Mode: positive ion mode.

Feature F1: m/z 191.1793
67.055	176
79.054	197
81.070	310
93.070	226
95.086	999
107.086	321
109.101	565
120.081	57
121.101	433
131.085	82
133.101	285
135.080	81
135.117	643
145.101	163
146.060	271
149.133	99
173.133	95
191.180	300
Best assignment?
Composition C14H23+; not identified further. RT = 0.5 min.
Assigned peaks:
  191.180 = C14H23+ precursor
  149.133 = C11H17+ (C3H6 lost)
  135.117 = C10H15+ (C4H8 lost)
  133.101 = C10H13+ (C4H10 lost)
  109.101 = C8H13+ (C6H10 lost)
  107.086 = C8H11+ (C6H12 lost)
  95.086 = C7H11+ (C7H12 lost)
  93.070 = C7H9+ (C7H14 lost)
  81.070 = C6H9+
  79.054 = C6H7+
  67.055 = C5H7+

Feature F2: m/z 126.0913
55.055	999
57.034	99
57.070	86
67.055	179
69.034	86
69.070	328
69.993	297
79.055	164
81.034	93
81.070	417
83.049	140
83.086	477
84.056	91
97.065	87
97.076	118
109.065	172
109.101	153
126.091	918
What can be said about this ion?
Composition C7H12NO+; not identified further. RT = 0.5 min.
Assigned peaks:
  126.091 = C7H12NO+ precursor
  109.065 = C7H9O+ (NH3 lost)
  97.065 = C6H9O+ (CH3N lost)
  83.086 = C6H11+ (HNCO lost)
  83.049 = C5H7O+ (C2H5N lost)
  81.070 = C6H9+ (CH3NO lost)
  81.034 = C5H5O+ (C2H7N lost)
  79.055 = C6H7+ (CH5NO lost)
  69.070 = C5H9+ (C2H3NO lost)
  69.034 = C4H5O+ (C3H7N lost)
  67.055 = C5H7+ (C2H5NO lost)
  57.070 = C4H9+ (C3H3NO lost)
  57.034 = C3H5O+ (C4H7N lost)
  55.055 = C4H7+ (C3H5NO lost)

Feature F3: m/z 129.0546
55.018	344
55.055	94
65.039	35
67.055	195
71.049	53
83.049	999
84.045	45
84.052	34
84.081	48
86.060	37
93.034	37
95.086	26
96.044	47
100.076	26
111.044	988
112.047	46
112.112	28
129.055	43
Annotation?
Composition C6H9O3+; not identified further. RT = 0.6 min.
Assigned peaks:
  129.055 = C6H9O3+ precursor
  111.044 = C6H7O2+ (H2O lost)
  83.049 = C5H7O+ (CH2O2 lost)
  71.049 = C4H7O+ (C2H2O2 lost)
  67.055 = C5H7+ (CH2O3 lost)
  55.055 = C4H7+ (C2H2O3 lost)
  55.018 = C3H3O+ (C3H6O2 lost)

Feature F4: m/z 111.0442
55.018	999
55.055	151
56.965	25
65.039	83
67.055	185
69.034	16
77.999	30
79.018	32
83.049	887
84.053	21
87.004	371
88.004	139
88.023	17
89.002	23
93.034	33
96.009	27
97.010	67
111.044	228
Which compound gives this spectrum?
Composition C6H7O2+; not identified further. RT = 0.6 min.
Assigned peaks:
  111.044 = C6H7O2+ precursor
  83.049 = C5H7O+ (CO lost)
  67.055 = C5H7+ (CO2 lost)
  65.039 = C5H5+ (CH2O2 lost)
  55.055 = C4H7+ (C2O2 lost)
  55.018 = C3H3O+ (C3H4O lost)

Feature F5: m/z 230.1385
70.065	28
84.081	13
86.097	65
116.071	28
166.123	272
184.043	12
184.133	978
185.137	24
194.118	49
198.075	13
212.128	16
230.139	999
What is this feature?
C11H20NO4+; most likely C11H19NO4 as [M+H]+. No structure assigned. Likely class: Carboxylic acids and derivatives. RT = 0.6 min.
Assigned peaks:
  230.139 = C11H20NO4+ precursor
  194.118 = C11H16NO2+ (2 H2O lost)
  184.133 = C10H18NO2+ (CH2O2 lost)
  166.123 = C10H16NO+ (CH2O2 + H2O lost)
  86.097 = C5H12N+

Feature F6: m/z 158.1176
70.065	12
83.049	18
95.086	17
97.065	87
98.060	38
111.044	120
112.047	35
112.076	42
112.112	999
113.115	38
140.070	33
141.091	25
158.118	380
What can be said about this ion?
Composition C8H16NO2+; not identified further. Likely class: Carboxylic acids and derivatives. RT = 0.6 min.
Assigned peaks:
  158.118 = C8H16NO2+ precursor
  112.112 = C7H14N+ (CH2O2 lost)
  112.076 = C6H10NO+ (C2H6O lost)
  97.065 = C6H9O+ (C2H7NO lost)

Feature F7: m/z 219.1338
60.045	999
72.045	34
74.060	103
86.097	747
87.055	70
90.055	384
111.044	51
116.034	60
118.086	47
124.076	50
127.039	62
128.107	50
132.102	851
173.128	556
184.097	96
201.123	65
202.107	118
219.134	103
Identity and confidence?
Formula C9H18N2O4, ion [M+H]+. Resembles Serylleucine (C(CC(C)C)(NC(=O)C(N)CO)C(=O)O) but not peak for peak; possibly an isomer. Alternative with the same formula: Ser-Ile (CCC(C)C(NC(=O)C(N)CO)C(=O)O). (Organic acids and derivatives > Carboxylic acids and derivatives). RT = 0.6 min.
Assigned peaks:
  219.134 = C9H19N2O4+ precursor
  202.107 = C9H16NO4+ (NH3 lost)
  201.123 = C9H17N2O3+ (H2O lost)
  184.097 = C9H14NO3+ (H2O + NH3 lost)
  173.128 = C8H17N2O2+ (CH2O2 lost)
  132.102 = C6H14NO2+ (C3H5NO2 lost)
  128.107 = C7H14NO+ (C2H5NO3 lost)
  90.055 = C3H8NO2+
  87.055 = C3H7N2O+
  86.097 = C5H12N+
  60.045 = C2H6NO+

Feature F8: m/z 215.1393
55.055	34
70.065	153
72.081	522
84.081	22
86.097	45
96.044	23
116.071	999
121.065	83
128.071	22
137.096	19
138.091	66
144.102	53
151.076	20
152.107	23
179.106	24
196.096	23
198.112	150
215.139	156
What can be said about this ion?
Composition C10H19N2O3+; not identified further. Likely class: Carboxylic acids and derivatives. May be an in-source fragment. RT = 0.6 min.
Assigned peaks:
  215.139 = C10H19N2O3+ precursor
  198.112 = C10H16NO3+ (NH3 lost)
  144.102 = C7H14NO2+ (C3H5NO lost)
  138.091 = C8H12NO+ (C2H7NO2 lost)
  121.065 = C8H9O+ (C2H10N2O2 lost)
  116.071 = C5H10NO2+ (C5H9NO lost)
  86.097 = C5H12N+
  72.081 = C4H10N+
  70.065 = C4H8N+

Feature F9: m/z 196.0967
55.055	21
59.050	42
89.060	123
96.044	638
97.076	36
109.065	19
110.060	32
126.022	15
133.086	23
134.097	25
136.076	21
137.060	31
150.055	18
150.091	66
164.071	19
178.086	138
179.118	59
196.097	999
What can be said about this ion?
Composition C10H14NO3+; not identified further. RT = 0.6 min.
Assigned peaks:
  196.097 = C10H14NO3+ precursor
  178.086 = C10H12NO2+ (H2O lost)
  150.091 = C9H12NO+ (CH2O2 lost)
  137.060 = C8H9O2+ (C2H5NO lost)
  110.060 = C6H8NO+ (C4H6O2 lost)
  96.044 = C5H6NO+
  89.060 = C4H9O2+
  59.050 = C3H7O+

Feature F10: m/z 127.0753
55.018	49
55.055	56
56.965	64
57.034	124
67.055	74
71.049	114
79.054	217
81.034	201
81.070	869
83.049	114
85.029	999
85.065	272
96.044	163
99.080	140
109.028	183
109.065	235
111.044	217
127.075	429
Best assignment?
Composition C7H11O2+; not identified further. RT = 0.6 min.
Assigned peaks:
  127.075 = C7H11O2+ precursor
  111.044 = C6H7O2+ (CH4 lost)
  109.065 = C7H9O+ (H2O lost)
  99.080 = C6H11O+ (CO lost)
  85.065 = C5H9O+ (C2H2O lost)
  85.029 = C4H5O2+ (C3H6 lost)
  83.049 = C5H7O+ (C2H4O lost)
  81.070 = C6H9+ (CH2O2 lost)
  81.034 = C5H5O+ (C2H6O lost)
  79.054 = C6H7+ (CH4O2 lost)
  71.049 = C4H7O+ (C3H4O lost)
  67.055 = C5H7+ (C2H4O2 lost)
  57.034 = C3H5O+ (C4H6O lost)
  55.055 = C4H7+ (C3H4O2 lost)
  55.018 = C3H3O+ (C4H8O lost)

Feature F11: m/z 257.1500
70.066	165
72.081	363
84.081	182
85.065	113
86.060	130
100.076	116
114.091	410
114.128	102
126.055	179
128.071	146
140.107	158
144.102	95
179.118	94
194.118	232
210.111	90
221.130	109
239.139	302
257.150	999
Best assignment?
C12H21N2O4+; most likely C12H20N2O4 as [M+H]+. No structure assigned. RT = 0.6 min.
Assigned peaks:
  257.150 = C12H21N2O4+ precursor
  239.139 = C12H19N2O3+ (H2O lost)
  221.130 = C12H17N2O2+ (2 H2O lost)
  210.111 = C11H16NO3+ (CH5NO lost)
  194.118 = C11H16NO2+ (CH5NO2 lost)
  179.118 = C10H15N2O+ (C2H6O3 lost)
  144.102 = C7H14NO2+
  140.107 = C8H14NO+
  128.071 = C6H10NO2+
  126.055 = C6H8NO2+
  114.128 = C7H16N+
  114.091 = C6H12NO+
  100.076 = C5H10NO+
  86.060 = C4H8NO+
  85.065 = C5H9O+
  84.081 = C5H10N+
  72.081 = C4H10N+
  70.066 = C4H8N+

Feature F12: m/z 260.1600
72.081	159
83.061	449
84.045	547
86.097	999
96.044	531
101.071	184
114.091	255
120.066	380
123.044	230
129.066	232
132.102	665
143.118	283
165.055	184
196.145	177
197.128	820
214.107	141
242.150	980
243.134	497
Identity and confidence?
C11H22N3O4+; most likely C11H21N3O4 as [M+H]+. No structure assigned. Likely class: Carboxylic acids and derivatives. RT = 0.6 min.
Possible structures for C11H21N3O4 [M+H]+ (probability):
  Gln-Ile, CCC(C)C(NC(=O)C(N)CCC(N)=O)C(=O)O (0.10)
  Gln-Leu, CC(C)CC(NC(=O)C(N)CCC(N)=O)C(=O)O (0.06)
  not listed (0.84)
Assigned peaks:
  243.134 = C11H19N2O4+ (NH3 lost)
  242.150 = C11H20N3O3+ (H2O lost)
  214.107 = C10H16NO4+ (CH6N2 lost)
  197.128 = C10H17N2O2+ (CH5NO2 lost)
  196.145 = C10H18N3O+ (CH2O2 + H2O lost)
  143.118 = C7H15N2O+
  132.102 = C6H14NO2+
  129.066 = C5H9N2O2+
  123.044 = C7H7O2+
  120.066 = C4H10NO3+
  114.091 = C6H12NO+
  101.071 = C4H9N2O+
  96.044 = C5H6NO+
  86.097 = C5H12N+
  84.045 = C4H6NO+
  83.061 = C4H7N2+
  72.081 = C4H10N+

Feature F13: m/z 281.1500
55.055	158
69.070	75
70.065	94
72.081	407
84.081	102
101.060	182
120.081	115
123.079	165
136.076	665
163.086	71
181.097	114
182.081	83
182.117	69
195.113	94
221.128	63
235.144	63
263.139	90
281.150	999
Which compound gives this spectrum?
C14H21N2O4+; most likely C14H20N2O4 as [M+H]+. No structure assigned. Likely class: Carboxylic acids and derivatives. RT = 0.6 min.
Assigned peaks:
  281.150 = C14H21N2O4+ precursor
  263.139 = C14H19N2O3+ (H2O lost)
  235.144 = C13H19N2O2+ (CH2O2 lost)
  221.128 = C12H17N2O2+ (C2H4O2 lost)
  195.113 = C10H15N2O2+ (C4H6O2 lost)
  182.117 = C10H16NO2+ (C4H5NO2 lost)
  182.081 = C9H12NO3+ (C5H9NO lost)
  181.097 = C9H13N2O2+
  163.086 = C9H11N2O+
  136.076 = C8H10NO+
  120.081 = C8H10N+
  101.060 = C5H9O2+
  84.081 = C5H10N+
  72.081 = C4H10N+
  70.065 = C4H8N+
  69.070 = C5H9+
  55.055 = C4H7+

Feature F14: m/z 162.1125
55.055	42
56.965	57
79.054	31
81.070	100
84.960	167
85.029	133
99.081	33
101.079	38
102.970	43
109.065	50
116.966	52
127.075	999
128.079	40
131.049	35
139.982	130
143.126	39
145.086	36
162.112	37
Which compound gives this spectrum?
C7H16NO3+; most likely C7H12O3 as [M+NH4]+. No structure assigned. RT = 0.7 min.
Assigned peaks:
  162.112 = C7H16NO3+ precursor
  127.075 = C7H11O2+ (H2O + NH3 lost)
  109.065 = C7H9O+ (2 H2O + NH3 lost)
  85.029 = C4H5O2+ (C3H11NO lost)
  81.070 = C6H9+ (CH7NO3 lost)
  55.055 = C4H7+

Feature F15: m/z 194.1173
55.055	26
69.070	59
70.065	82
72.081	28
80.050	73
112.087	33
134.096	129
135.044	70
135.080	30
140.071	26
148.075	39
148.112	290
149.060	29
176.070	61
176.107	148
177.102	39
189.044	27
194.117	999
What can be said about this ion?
Composition C11H16NO2+; not identified further. RT = 0.7 min.
Assigned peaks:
  194.117 = C11H16NO2+ precursor
  176.107 = C11H14NO+ (H2O lost)
  149.060 = C9H9O2+ (C2H7N lost)
  148.112 = C10H14N+ (CH2O2 lost)
  148.075 = C9H10NO+ (C2H6O lost)
  140.071 = C7H10NO2+ (C4H6 lost)
  135.080 = C9H11O+ (C2H5NO lost)
  135.044 = C8H7O2+ (C3H9N lost)
  134.096 = C9H12N+ (C2H4O2 lost)
  80.050 = C5H6N+
  72.081 = C4H10N+
  70.065 = C4H8N+
  69.070 = C5H9+
  55.055 = C4H7+

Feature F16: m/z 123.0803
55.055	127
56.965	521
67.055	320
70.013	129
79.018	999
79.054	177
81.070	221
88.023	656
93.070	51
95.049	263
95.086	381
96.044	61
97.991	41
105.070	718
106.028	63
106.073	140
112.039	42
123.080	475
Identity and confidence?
C8H11O+; most likely C8H10O as [M+H]+. No structure assigned. RT = 0.7 min.
Assigned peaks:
  123.080 = C8H11O+ precursor
  105.070 = C8H9+ (H2O lost)
  95.086 = C7H11+ (CO lost)
  95.049 = C6H7O+ (C2H4 lost)
  93.070 = C7H9+ (CH2O lost)
  81.070 = C6H9+ (C2H2O lost)
  79.054 = C6H7+ (C2H4O lost)
  79.018 = C5H3O+ (C3H8 lost)
  67.055 = C5H7+ (C3H4O lost)
  55.055 = C4H7+ (C4H4O lost)

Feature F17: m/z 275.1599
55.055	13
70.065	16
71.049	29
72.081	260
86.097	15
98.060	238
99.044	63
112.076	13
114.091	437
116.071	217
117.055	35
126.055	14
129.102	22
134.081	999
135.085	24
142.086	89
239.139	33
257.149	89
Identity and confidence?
C12H23N2O5+; most likely C12H22N2O5 as [M+H]+. No structure assigned. Likely class: Carboxylic acids and derivatives. RT = 0.7 min.
Possible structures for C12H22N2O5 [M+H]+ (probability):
  CC(=O)NC(C(=O)NCC(C)(O)CC(=O)O)C(C)C (0.49)
  not listed (0.51)
Assigned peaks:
  257.149 = C12H21N2O4+ (H2O lost)
  142.086 = C7H12NO2+
  134.081 = C5H12NO3+
  116.071 = C5H10NO2+
  114.091 = C6H12NO+
  99.044 = C5H7O2+
  98.060 = C5H8NO+
  72.081 = C4H10N+

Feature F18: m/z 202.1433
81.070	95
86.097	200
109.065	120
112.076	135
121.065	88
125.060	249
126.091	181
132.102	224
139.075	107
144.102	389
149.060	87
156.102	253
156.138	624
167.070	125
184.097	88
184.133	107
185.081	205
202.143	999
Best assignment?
C10H20NO3+; most likely C10H19NO3 as [M+H]+. No structure assigned. RT = 0.8 min.
Possible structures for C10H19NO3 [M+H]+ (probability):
  CC(=O)CC(C)NC(C(=O)O)C(C)C (0.24)
  CC(=O)CCNC(CC(C)C)C(=O)O (in silico) (0.03)
  not listed (0.73)
Assigned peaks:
  202.143 = C10H20NO3+ precursor
  184.133 = C10H18NO2+ (H2O lost)
  156.138 = C9H18NO+ (CH2O2 lost)
  156.102 = C8H14NO2+ (C2H6O lost)
  144.102 = C7H14NO2+ (C3H6O lost)
  139.075 = C8H11O2+ (C2H9NO lost)
  132.102 = C6H14NO2+ (C4H6O lost)
  126.091 = C7H12NO+ (C3H8O2 lost)
  125.060 = C7H9O2+ (C3H11NO lost)
  121.065 = C8H9O+ (C2H11NO2 lost)
  112.076 = C6H10NO+ (C4H10O2 lost)
  109.065 = C7H9O+ (C3H11NO2 lost)
  86.097 = C5H12N+
  81.070 = C6H9+

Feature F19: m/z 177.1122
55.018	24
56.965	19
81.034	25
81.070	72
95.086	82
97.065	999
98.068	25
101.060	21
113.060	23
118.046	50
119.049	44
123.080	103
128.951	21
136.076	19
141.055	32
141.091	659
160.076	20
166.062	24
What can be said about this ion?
C8H17O4+; most likely C8H16O4 as [M+H]+. No structure assigned. RT = 0.8 min.
Possible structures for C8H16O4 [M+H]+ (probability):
  CC(O)C1(O)CCC(O)OC1C (in silico) (0.18)
  2,3-Dihydropyrenophorolic acid, CC(O)CCC(O)CCC(=O)O (0.04)
  not listed (0.78)
Assigned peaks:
  141.091 = C8H13O2+ (2 H2O lost)
  123.080 = C8H11O+ (3 H2O lost)
  97.065 = C6H9O+ (C2H8O3 lost)
  95.086 = C7H11+ (CH6O4 lost)
  81.070 = C6H9+ (C2H8O4 lost)

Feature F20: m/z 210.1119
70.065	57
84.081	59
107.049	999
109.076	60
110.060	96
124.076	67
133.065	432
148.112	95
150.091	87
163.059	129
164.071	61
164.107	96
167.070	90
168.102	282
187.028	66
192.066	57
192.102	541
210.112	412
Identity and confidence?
Composition C11H16NO3+; not identified further. RT = 0.8 min.
Assigned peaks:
  210.112 = C11H16NO3+ precursor
  192.102 = C11H14NO2+ (H2O lost)
  168.102 = C9H14NO2+ (C2H2O lost)
  167.070 = C9H11O3+ (C2H5N lost)
  164.107 = C10H14NO+ (CH2O2 lost)
  164.071 = C9H10NO2+ (C2H6O lost)
  150.091 = C9H12NO+ (C2H4O2 lost)
  148.112 = C10H14N+ (CH2O3 lost)
  133.065 = C9H9O+ (C2H7NO2 lost)
  124.076 = C7H10NO+ (C4H6O2 lost)
  110.060 = C6H8NO+
  107.049 = C7H7O+
  84.081 = C5H10N+
  70.065 = C4H8N+

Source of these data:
Organism: Homo sapiens
Acquired on: Q Exactive
Clinical group: healthy
Method: C18 positive ESI, Q Exactive
Extract: ethanol-water (9:1)
Material: feces
Dataset: Amerindians UrbanizationGradient
